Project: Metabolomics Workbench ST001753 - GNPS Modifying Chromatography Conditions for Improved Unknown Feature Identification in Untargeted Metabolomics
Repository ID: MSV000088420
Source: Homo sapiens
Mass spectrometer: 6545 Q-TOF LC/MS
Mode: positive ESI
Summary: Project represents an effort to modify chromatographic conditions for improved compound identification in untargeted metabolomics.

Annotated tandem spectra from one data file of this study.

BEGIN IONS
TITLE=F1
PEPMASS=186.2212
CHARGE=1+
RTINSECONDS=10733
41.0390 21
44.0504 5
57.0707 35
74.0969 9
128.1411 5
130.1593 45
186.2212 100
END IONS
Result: The ion is C12H28N+. Class: Organonitrogen compounds.
Peak formulas, by exact mass: 41.0390 C3H5+; 57.0707 C4H9+; 74.0969 C4H12N+; 130.1593 C8H20N+ (loss of C4H8); 186.2212 precursor

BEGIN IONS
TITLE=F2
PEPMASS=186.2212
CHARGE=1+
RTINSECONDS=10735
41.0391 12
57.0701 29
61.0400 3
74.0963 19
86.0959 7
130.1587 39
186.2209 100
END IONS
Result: The ion is C12H28N+.
Peak formulas, by exact mass: 41.0391 C3H5+; 57.0701 C4H9+; 74.0963 C4H12N+; 86.0959 C5H12N+; 130.1587 C8H20N+ (loss of C4H8); 186.2209 precursor

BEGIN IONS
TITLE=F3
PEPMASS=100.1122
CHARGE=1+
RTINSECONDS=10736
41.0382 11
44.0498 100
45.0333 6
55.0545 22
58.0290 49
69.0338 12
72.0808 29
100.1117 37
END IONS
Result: C6H14N+; most likely C6H13N as [M+H]+. No structure assigned.
Chance of each structure for C6H13N [M+H]+: CC1CCCCN1 (13%); Cyclohexylamine, NC1CCCCC1 (6%); 2,5-dimethylpyrrolidine, CC1CCC(C)N1 (3%); not listed (78%)
Peak formulas, by exact mass: 41.0382 C3H5+ (loss of C3H9N); 44.0498 C2H6N+ (loss of C4H8); 55.0545 C4H7+ (loss of C2H7N); 72.0808 C4H10N+ (loss of C2H4); 100.1117 precursor

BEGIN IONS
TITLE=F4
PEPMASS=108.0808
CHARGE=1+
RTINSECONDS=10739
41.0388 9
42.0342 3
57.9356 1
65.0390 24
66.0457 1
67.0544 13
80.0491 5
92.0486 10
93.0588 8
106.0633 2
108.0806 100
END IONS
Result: [M+H]+, C7H9N, c1ccc(C)nc1C, 2,6-Dimethylpyridine [level 2].
Peak formulas, by exact mass: 41.0388 C3H5+ (loss of C4H5N); 42.0342 C2H4N+ (loss of C5H6); 65.0390 C5H5+ (loss of C2H5N); 67.0544 C5H7+ (loss of C2H3N); 80.0491 C5H6N+ (loss of C2H4); 92.0486 C6H6N+ (loss of CH4); 108.0806 precursor

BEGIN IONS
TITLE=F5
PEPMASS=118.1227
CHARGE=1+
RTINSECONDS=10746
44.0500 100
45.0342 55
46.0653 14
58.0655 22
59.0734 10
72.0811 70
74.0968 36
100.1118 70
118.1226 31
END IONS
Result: [M+H]+, C6H15NO, CCN(CC)CCO, N,N-Diethylethanolamine [level 2].
Peak formulas, by exact mass: 44.0500 C2H6N+ (loss of C4H10O); 45.0342 C2H5O+ (loss of C4H11N); 46.0653 C2H8N+ (loss of C4H8O); 58.0655 C3H8N+ (loss of C3H8O); 72.0811 C4H10N+ (loss of C2H6O); 74.0968 C4H12N+ (loss of C2H4O); 100.1118 C6H14N+ (loss of H2O); 118.1226 precursor

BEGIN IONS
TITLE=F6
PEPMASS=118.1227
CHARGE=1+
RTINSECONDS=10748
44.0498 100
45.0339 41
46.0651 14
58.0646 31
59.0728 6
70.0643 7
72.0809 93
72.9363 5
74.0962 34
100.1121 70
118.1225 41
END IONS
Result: Level 2: N,N-Diethylethanolamine | C6H15NO | [M+H]+ | CCN(CC)CCO.
Peak formulas, by exact mass: 44.0498 C2H6N+ (loss of C4H10O); 45.0339 C2H5O+ (loss of C4H11N); 46.0651 C2H8N+ (loss of C4H8O); 58.0646 C3H8N+ (loss of C3H8O); 70.0643 C4H8N+ (loss of C2H8O); 72.0809 C4H10N+ (loss of C2H6O); 74.0962 C4H12N+ (loss of C2H4O); 100.1121 C6H14N+ (loss of H2O); 118.1225 precursor

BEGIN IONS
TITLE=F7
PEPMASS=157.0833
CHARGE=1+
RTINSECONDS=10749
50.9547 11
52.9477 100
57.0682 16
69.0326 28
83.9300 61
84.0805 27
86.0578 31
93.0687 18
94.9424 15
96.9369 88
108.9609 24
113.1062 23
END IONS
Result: Unassigned.

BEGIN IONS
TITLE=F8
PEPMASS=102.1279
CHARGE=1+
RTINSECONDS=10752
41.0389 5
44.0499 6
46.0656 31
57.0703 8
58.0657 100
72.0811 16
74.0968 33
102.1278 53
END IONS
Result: The ion is C6H16N+.
Peak formulas, by exact mass: 41.0389 C3H5+ (loss of C3H11N); 44.0499 C2H6N+ (loss of C4H10); 46.0656 C2H8N+ (loss of C4H8); 57.0703 C4H9+ (loss of C2H7N); 58.0657 C3H8N+ (loss of C3H8); 72.0811 C4H10N+ (loss of C2H6); 74.0968 C4H12N+ (loss of C2H4); 102.1278 precursor

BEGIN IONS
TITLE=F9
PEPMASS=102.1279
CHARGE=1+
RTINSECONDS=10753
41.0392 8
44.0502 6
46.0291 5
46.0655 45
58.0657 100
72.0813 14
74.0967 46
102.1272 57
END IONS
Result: The ion is C6H16N+. Class: Organonitrogen compounds.
Peak formulas, by exact mass: 41.0392 C3H5+ (loss of C3H11N); 44.0502 C2H6N+ (loss of C4H10); 46.0655 C2H8N+ (loss of C4H8); 58.0657 C3H8N+ (loss of C3H8); 72.0813 C4H10N+ (loss of C2H6); 74.0967 C4H12N+ (loss of C2H4); 102.1272 precursor

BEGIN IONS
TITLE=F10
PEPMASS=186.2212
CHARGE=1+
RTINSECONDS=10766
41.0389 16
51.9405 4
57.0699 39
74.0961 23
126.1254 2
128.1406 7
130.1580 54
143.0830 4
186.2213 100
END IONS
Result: The ion is C12H28N+. Class: Organonitrogen compounds.
Peak formulas, by exact mass: 41.0389 C3H5+; 57.0699 C4H9+; 74.0961 C4H12N+; 130.1580 C8H20N+ (loss of C4H8); 186.2213 precursor

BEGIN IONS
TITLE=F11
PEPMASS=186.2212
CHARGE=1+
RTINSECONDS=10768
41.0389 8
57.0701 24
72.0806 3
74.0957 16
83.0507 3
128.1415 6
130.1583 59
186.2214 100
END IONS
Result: The ion is C12H28N+. Class: Organonitrogen compounds.
Peak formulas, by exact mass: 41.0389 C3H5+; 57.0701 C4H9+; 72.0806 C4H10N+; 74.0957 C4H12N+; 130.1583 C8H20N+ (loss of C4H8); 186.2214 precursor

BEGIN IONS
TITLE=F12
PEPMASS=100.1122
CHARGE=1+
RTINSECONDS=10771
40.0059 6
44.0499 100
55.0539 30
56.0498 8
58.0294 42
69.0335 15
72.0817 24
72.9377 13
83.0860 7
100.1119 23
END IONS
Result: C6H14N+; most likely C6H13N as [M+H]+. No structure assigned.
Chance of each structure for C6H13N [M+H]+: CC1CCCCN1 (13%); Cyclohexylamine, NC1CCCCC1 (6%); 2,5-dimethylpyrrolidine, CC1CCC(C)N1 (3%); not listed (78%)
Peak formulas, by exact mass: 44.0499 C2H6N+ (loss of C4H8); 55.0539 C4H7+ (loss of C2H7N); 56.0498 C3H6N+ (loss of C3H8); 83.0860 C6H11+ (loss of NH3); 100.1119 precursor

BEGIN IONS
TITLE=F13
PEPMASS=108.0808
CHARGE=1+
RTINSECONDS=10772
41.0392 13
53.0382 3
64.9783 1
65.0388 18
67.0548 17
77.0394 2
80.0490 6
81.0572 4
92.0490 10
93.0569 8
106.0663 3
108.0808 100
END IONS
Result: [M+H]+ of 2,6-Dimethylpyridine (C7H9N); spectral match. c1ccc(C)nc1C.
Peak formulas, by exact mass: 41.0392 C3H5+ (loss of C4H5N); 65.0388 C5H5+ (loss of C2H5N); 67.0548 C5H7+ (loss of C2H3N); 80.0490 C5H6N+ (loss of C2H4); 92.0490 C6H6N+ (loss of CH4); 93.0569 C6H7N+•; 108.0808 precursor

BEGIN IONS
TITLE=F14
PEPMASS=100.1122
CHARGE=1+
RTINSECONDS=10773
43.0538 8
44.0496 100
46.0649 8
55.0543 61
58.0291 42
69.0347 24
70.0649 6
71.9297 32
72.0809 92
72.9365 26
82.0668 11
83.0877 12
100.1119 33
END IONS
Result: C6H14N+; most likely C6H13N as [M+H]+. No structure assigned.
Chance of each structure for C6H13N [M+H]+: CC1CCCCN1 (13%); Cyclohexylamine, NC1CCCCC1 (6%); 2,5-dimethylpyrrolidine, CC1CCC(C)N1 (3%); not listed (78%)
Peak formulas, by exact mass: 43.0538 C3H7+ (loss of C3H7N); 44.0496 C2H6N+ (loss of C4H8); 46.0649 C2H8N+ (loss of C4H6); 55.0543 C4H7+ (loss of C2H7N); 70.0649 C4H8N+ (loss of C2H6); 72.0809 C4H10N+ (loss of C2H4); 100.1119 precursor

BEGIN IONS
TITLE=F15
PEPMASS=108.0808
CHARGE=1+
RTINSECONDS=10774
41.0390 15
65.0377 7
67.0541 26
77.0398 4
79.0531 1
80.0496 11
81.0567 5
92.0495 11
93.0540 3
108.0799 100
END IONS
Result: Level 3: C7H9N | [M+H]+ | 2,6-Dimethylpyridine or isomer | Cc1cccc(C)n1.
Peak formulas, by exact mass: 41.0390 C3H5+ (loss of C4H5N); 65.0377 C5H5+ (loss of C2H5N); 67.0541 C5H7+ (loss of C2H3N); 79.0531 C6H7+ (loss of CH3N); 80.0496 C5H6N+ (loss of C2H4); 92.0495 C6H6N+ (loss of CH4); 108.0799 precursor

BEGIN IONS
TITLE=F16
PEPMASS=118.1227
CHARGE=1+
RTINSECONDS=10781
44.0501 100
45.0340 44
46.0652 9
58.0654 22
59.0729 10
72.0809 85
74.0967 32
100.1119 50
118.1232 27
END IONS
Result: [M+H]+ of N,N-Diethylethanolamine (C6H15NO); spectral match. CCN(CC)CCO.
Peak formulas, by exact mass: 44.0501 C2H6N+ (loss of C4H10O); 45.0340 C2H5O+ (loss of C4H11N); 46.0652 C2H8N+ (loss of C4H8O); 58.0654 C3H8N+ (loss of C3H8O); 72.0809 C4H10N+ (loss of C2H6O); 74.0967 C4H12N+ (loss of C2H4O); 100.1119 C6H14N+ (loss of H2O); 118.1232 precursor

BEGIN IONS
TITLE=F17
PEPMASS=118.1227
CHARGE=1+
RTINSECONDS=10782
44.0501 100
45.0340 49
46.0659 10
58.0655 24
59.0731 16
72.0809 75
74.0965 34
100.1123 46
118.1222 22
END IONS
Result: Neutral formula C6H15NO ([M+H]+); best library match N,N-Diethylethanolamine, SMILES CCN(CC)CCO. Compound class: Organic nitrogen compounds / Organonitrogen compounds.
Peak formulas, by exact mass: 44.0501 C2H6N+ (loss of C4H10O); 45.0340 C2H5O+ (loss of C4H11N); 46.0659 C2H8N+ (loss of C4H8O); 58.0655 C3H8N+ (loss of C3H8O); 72.0809 C4H10N+ (loss of C2H6O); 74.0965 C4H12N+ (loss of C2H4O); 100.1123 C6H14N+ (loss of H2O); 118.1222 precursor

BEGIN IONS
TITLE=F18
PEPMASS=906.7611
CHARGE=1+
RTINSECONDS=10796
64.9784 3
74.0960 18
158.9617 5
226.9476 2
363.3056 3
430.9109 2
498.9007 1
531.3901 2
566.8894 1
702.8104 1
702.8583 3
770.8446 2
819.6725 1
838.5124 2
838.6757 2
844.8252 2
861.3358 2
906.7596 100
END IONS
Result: Unassigned.

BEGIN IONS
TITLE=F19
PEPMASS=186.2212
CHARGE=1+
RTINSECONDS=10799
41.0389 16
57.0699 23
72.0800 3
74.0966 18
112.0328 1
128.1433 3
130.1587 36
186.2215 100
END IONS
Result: Neutral formula C12H27N ([M+H]+); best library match Tributylamine, SMILES CCCCN(CCCC)CCCC.
Peak formulas, by exact mass: 57.0699 C4H9+; 72.0800 C4H10N+; 74.0966 C4H12N+; 128.1433 C8H18N+ (loss of C4H10); 130.1587 C8H20N+ (loss of C4H8); 186.2215 precursor

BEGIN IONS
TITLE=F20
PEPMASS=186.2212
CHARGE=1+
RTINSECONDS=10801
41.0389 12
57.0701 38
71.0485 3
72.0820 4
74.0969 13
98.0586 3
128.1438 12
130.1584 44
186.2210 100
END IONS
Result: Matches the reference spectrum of Tributylamine. Formula C12H27N, ion [M+H]+, structure CCCCN(CCCC)CCCC.
Peak formulas, by exact mass: 57.0701 C4H9+; 74.0969 C4H12N+; 128.1438 C8H18N+ (loss of C4H10); 130.1584 C8H20N+ (loss of C4H8); 186.2210 precursor

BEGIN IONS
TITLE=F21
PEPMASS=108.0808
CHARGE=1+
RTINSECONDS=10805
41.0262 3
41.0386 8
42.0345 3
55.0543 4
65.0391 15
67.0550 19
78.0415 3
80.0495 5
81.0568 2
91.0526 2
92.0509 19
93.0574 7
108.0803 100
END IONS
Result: The ion is C7H10N+. Class: Pyridines and derivatives.
Peak formulas, by exact mass: 41.0386 C3H5+ (loss of C4H5N); 42.0345 C2H4N+ (loss of C5H6); 55.0543 C4H7+ (loss of C3H3N); 65.0391 C5H5+ (loss of C2H5N); 67.0550 C5H7+ (loss of C2H3N); 80.0495 C5H6N+ (loss of C2H4); 93.0574 C6H7N+•; 108.0803 precursor

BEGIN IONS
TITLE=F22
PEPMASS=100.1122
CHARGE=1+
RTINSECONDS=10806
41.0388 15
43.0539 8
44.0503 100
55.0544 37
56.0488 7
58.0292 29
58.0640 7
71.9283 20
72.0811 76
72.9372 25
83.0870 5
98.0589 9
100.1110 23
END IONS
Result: C6H14N+; most likely C6H13N as [M+H]+. No structure assigned.
Chance of each structure for C6H13N [M+H]+: CC1CCCCN1 (13%); Cyclohexylamine, NC1CCCCC1 (6%); 2,5-dimethylpyrrolidine, CC1CCC(C)N1 (3%); not listed (78%)
Peak formulas, by exact mass: 41.0388 C3H5+ (loss of C3H9N); 43.0539 C3H7+ (loss of C3H7N); 44.0503 C2H6N+ (loss of C4H8); 55.0544 C4H7+ (loss of C2H7N); 56.0488 C3H6N+ (loss of C3H8); 72.0811 C4H10N+ (loss of C2H4); 100.1110 precursor

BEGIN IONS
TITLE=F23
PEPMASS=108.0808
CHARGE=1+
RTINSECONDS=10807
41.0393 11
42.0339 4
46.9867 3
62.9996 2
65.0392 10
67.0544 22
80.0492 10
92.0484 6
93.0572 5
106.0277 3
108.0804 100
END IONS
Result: [M+H]+, C7H9N, Cc1cccc(C)n1, 2,6-Dimethylpyridine [level 2].
Peak formulas, by exact mass: 41.0393 C3H5+ (loss of C4H5N); 42.0339 C2H4N+ (loss of C5H6); 65.0392 C5H5+ (loss of C2H5N); 67.0544 C5H7+ (loss of C2H3N); 80.0492 C5H6N+ (loss of C2H4); 92.0484 C6H6N+ (loss of CH4); 93.0572 C6H7N+•; 108.0804 precursor

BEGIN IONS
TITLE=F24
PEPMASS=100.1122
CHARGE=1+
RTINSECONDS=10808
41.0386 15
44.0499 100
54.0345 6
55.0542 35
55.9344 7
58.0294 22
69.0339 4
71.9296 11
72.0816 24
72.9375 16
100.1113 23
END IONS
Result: C6H14N+; most likely C6H13N as [M+H]+. No structure assigned.
Chance of each structure for C6H13N [M+H]+: CC1CCCCN1 (13%); Cyclohexylamine, NC1CCCCC1 (6%); 2,5-dimethylpyrrolidine, CC1CCC(C)N1 (3%); not listed (78%)
Peak formulas, by exact mass: 41.0386 C3H5+ (loss of C3H9N); 44.0499 C2H6N+ (loss of C4H8); 55.0542 C4H7+ (loss of C2H7N); 100.1113 precursor

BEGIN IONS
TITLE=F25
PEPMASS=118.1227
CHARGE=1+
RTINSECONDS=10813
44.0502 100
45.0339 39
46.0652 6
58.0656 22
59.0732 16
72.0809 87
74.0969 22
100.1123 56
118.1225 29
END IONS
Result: [M+H]+, C6H15NO, CCN(CC)CCO, N,N-Diethylethanolamine [level 2].
Peak formulas, by exact mass: 44.0502 C2H6N+ (loss of C4H10O); 45.0339 C2H5O+ (loss of C4H11N); 46.0652 C2H8N+ (loss of C4H8O); 58.0656 C3H8N+ (loss of C3H8O); 72.0809 C4H10N+ (loss of C2H6O); 74.0969 C4H12N+ (loss of C2H4O); 100.1123 C6H14N+ (loss of H2O); 118.1225 precursor

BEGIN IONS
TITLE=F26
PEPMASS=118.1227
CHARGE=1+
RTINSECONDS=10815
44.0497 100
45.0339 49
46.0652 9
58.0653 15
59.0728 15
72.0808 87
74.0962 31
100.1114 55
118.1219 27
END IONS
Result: [M+H]+ of N,N-Diethylethanolamine (C6H15NO); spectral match. CCN(CC)CCO.
Peak formulas, by exact mass: 44.0497 C2H6N+ (loss of C4H10O); 45.0339 C2H5O+ (loss of C4H11N); 46.0652 C2H8N+ (loss of C4H8O); 58.0653 C3H8N+ (loss of C3H8O); 72.0808 C4H10N+ (loss of C2H6O); 74.0962 C4H12N+ (loss of C2H4O); 100.1114 C6H14N+ (loss of H2O); 118.1219 precursor

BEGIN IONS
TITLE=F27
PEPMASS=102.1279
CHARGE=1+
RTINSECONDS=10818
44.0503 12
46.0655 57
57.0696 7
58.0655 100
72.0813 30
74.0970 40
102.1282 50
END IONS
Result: The ion is C6H16N+.
Peak formulas, by exact mass: 44.0503 C2H6N+ (loss of C4H10); 46.0655 C2H8N+ (loss of C4H8); 57.0696 C4H9+ (loss of C2H7N); 58.0655 C3H8N+ (loss of C3H8); 72.0813 C4H10N+ (loss of C2H6); 74.0970 C4H12N+ (loss of C2H4); 102.1282 precursor

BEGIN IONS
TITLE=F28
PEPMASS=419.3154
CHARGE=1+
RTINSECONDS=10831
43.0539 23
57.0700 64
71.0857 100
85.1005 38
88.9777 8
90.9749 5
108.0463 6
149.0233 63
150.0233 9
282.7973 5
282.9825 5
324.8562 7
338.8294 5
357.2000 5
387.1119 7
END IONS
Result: Bis(3,5,5-trimethylhexyl) phthalate, C26H42O4, [M+H]+, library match (level 2). SMILES CC(CCOC(=O)c1ccccc1C(=O)OCCC(C)CC(C)(C)C)CC(C)(C)C Ambiguous: Maxacalcitol (C=C1C(=CC=C2CCCC3(C)C2CCC3C(C)OCCC(C)(C)O)CC(O)CC1O) fits too.
Peak formulas, by exact mass: 43.0539 C3H7+; 57.0700 C4H9+; 71.0857 C5H11+; 85.1005 C6H13+; 149.0233 C8H5O3+

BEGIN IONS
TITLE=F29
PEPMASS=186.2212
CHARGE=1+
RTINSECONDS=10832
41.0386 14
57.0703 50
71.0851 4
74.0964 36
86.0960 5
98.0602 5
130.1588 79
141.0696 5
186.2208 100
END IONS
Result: The ion is C12H28N+. Class: Organonitrogen compounds.
Peak formulas, by exact mass: 41.0386 C3H5+; 57.0703 C4H9+; 71.0851 C5H11+; 74.0964 C4H12N+; 86.0960 C5H12N+; 130.1588 C8H20N+ (loss of C4H8); 186.2208 precursor
